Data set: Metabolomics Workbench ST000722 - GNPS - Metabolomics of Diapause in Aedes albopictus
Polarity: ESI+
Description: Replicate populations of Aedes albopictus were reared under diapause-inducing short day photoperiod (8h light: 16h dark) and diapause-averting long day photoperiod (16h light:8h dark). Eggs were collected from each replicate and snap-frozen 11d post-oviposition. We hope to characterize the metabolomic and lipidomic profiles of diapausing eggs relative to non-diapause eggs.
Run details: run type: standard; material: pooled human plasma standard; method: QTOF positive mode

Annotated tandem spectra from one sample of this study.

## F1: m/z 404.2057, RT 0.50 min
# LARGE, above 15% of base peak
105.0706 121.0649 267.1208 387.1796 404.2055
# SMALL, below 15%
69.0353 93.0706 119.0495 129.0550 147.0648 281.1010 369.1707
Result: C22H30NO6+; most likely C22H26O6 as [M+NH4]+. No structure assigned.
Candidates for C22H26O6 [M+NH4]+, with the chance of each: Cc1ccc(C2OC3COC(c4ccc(C)cc4)OC3C(C(O)CO)O2)cc1 (47%); Cc1cccc(C2OC3COC(c4cccc(C)c4)OC3C(C(O)CO)O2)c1 (6%); Cc1ccccc1C1OC2COC(c3ccccc3C)OC2C(C(O)CO)O1 (5%); Cc1ccc(C2OCC(C3OC(c4ccc(C)cc4)OC3C(O)CO)O2)cc1 (4%); something else (38%)

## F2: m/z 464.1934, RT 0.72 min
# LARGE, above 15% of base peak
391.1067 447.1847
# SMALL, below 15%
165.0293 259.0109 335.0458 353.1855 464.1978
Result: No confident match or formula.

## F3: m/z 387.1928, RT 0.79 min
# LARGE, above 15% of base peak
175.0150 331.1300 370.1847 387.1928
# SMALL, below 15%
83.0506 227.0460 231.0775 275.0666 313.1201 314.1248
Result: No annotation.

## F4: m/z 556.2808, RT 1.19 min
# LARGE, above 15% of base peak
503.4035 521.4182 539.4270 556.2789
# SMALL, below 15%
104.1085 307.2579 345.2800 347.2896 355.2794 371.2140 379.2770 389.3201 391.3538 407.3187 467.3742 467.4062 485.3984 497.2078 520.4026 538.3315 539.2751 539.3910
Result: No confident match or formula.

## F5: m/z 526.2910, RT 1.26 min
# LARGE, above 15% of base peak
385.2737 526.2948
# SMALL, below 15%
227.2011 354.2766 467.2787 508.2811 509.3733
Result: [M+H]+ of LPE 22:6, C27H44NO7P (rule-based lipid annotation). Double-bond position and branching are not determined.
